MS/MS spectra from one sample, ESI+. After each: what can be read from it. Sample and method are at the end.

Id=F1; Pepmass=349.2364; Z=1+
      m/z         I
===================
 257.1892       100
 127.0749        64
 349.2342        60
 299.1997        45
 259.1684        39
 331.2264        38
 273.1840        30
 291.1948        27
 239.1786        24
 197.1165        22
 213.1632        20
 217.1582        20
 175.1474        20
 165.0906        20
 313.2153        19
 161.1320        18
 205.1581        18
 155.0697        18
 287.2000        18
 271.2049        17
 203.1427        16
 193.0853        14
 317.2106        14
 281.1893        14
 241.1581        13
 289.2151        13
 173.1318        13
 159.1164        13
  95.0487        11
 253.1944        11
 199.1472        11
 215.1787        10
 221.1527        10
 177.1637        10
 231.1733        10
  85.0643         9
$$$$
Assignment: The ion is C21H33O4+. Elutes at 9.7 min.
Peak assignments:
- 85.0643 C5H9O+
- 95.0487 C6H7O+
- 127.0749 C7H11O2+
- 155.0697 C8H11O3+
- 159.1164 C12H15+
- 161.1320 C12H17+
- 165.0906 C10H13O2+
- 173.1318 C13H17+
- 175.1474 C13H19+
- 177.1637 C13H21+
- 193.0853 C11H13O3+
- 197.1165 C11H17O3+
- 199.1472 C15H19+
- 203.1427 C14H19O+
- 205.1581 C14H21O+
- 213.1632 C16H21+
- 215.1787 C16H23+
- 217.1582 C15H21O+
- 221.1527 C14H21O2+
- 231.1733 C16H23O+
- 239.1786 C18H23+
- 253.1944 C19H25+
- 257.1892 C18H25O+
- 259.1684 C17H23O2+
- 271.2049 C19H27O+
- 273.1840 C18H25O2+
- 281.1893 C20H25O+
- 287.2000 C19H27O2+
- 289.2151 C19H29O2+
- 291.1948 C18H27O3+
- 299.1997 C20H27O2+
- 313.2153 C21H29O2+
- 317.2106 C20H29O3+
- 331.2264 C21H31O3+
- 349.2342 C21H33O4+ (precursor)

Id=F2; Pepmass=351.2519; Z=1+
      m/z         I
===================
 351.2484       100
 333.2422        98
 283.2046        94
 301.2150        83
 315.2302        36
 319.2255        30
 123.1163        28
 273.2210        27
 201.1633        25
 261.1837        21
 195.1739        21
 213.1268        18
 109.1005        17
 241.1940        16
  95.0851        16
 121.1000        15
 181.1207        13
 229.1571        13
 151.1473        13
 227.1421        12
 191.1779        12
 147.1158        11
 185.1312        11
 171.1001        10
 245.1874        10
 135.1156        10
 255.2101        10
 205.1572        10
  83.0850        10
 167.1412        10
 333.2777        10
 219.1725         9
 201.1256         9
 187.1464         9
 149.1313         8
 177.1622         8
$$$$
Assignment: Not annotated. Elutes at 9.8 min.

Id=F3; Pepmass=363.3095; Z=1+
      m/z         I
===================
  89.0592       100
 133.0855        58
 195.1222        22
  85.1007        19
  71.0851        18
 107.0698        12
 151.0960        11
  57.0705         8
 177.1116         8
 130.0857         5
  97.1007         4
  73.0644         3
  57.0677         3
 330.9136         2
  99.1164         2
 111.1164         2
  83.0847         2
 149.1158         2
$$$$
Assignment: The ion is C20H43O5+. Class: Organooxygen compounds. Elutes at 10.2 min.
Peak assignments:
- 57.0705 C4H9+
- 71.0851 C5H11+
- 85.1007 C6H13+
- 107.0698 C4H11O3+
- 151.0960 C6H15O4+
- 195.1222 C8H19O5+

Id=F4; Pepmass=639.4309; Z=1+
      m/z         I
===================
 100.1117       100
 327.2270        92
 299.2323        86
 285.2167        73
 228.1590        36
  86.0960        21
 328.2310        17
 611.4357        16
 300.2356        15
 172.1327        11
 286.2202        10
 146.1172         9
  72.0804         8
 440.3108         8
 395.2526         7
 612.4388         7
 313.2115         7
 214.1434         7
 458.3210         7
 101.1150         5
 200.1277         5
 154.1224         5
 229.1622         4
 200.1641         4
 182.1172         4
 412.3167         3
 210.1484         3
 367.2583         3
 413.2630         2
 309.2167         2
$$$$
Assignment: Likely formula C33H58N4O8 ([M+H]+, ion C33H59N4O8+). Class: Peptidomimetics. Elutes at 10.3 min.
Peak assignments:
- 72.0804 C4H10N+
- 86.0960 C5H12N+
- 100.1117 C6H14N+
- 146.1172 C7H16NO2+
- 154.1224 C9H16NO+
- 172.1327 C9H18NO2+
- 200.1277 C10H18NO3+
- 200.1641 C11H22NO2+
- 214.1434 C11H20NO3+
- 228.1590 C12H22NO3+
- 285.2167 C15H29N2O3+
- 299.2323 C16H31N2O3+
- 313.2115 C16H29N2O4+
- 327.2270 C17H31N2O4+
- 395.2526 C21H35N2O5+
- 440.3108 C23H42N3O5+
- 458.3210 C23H44N3O6+
- 611.4357 C32H59N4O7+
Possible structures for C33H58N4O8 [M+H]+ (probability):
- Sporidesmolide-I, CC(C)CC1N=C(O)C(C(C)C)N=C(O)C(C(C)C)OC(=O)C(CC(C)C)N(C)C(=O)C(C(C)C)N=C(O)C(C(C)C)OC1=O (0.30)
- CC(C)CC1NC(=O)C(C(C)C)NC(=O)CC(C)COC(=O)C(CC(C)C)N(C)C(=O)C(C(C)C)NC(=O)C(C(C)C)OC1=O (0.15)
- not listed (0.55)

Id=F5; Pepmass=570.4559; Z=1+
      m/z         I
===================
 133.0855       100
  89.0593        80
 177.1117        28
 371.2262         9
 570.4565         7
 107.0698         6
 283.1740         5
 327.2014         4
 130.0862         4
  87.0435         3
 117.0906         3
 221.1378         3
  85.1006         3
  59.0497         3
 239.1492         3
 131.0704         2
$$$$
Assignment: Likely formula C29H60O9 ([M+NH4]+, ion C29H64NO9+). Class: Organooxygen compounds. Elutes at 10.3 min.
Peak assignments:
- 89.0593 C4H9O2+
- 107.0698 C4H11O3+
- 133.0855 C6H13O3+
- 177.1117 C8H17O4+
- 283.1740 C12H27O7+
- 371.2262 C16H35O9+
- 570.4565 C29H64NO9+ (precursor)
Possible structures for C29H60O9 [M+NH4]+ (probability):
- CCCCCCCCCCCC(C)OCCOCCOCCOCCOCCOCCOCCOCCO (0.26)
- CCCCCCCCCCCCCOCCOCCOCCOCCOCCOCCOCCOCCO (0.14)
- CCCCCCCCCCC(CC)OCCOCCOCCOCCOCCOCCOCCOCCO (in silico) (0.04)
- CCCCCCC(CCCCCC)OCCOCCOCCOCCOCCOCCOCCOCCO (in silico) (0.03)
- not listed (0.53)

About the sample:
Source given for the study: environmental samples
Acquired on: LTQ Orbitrap Elite
Material: sea spray aerosol on filter
Dataset: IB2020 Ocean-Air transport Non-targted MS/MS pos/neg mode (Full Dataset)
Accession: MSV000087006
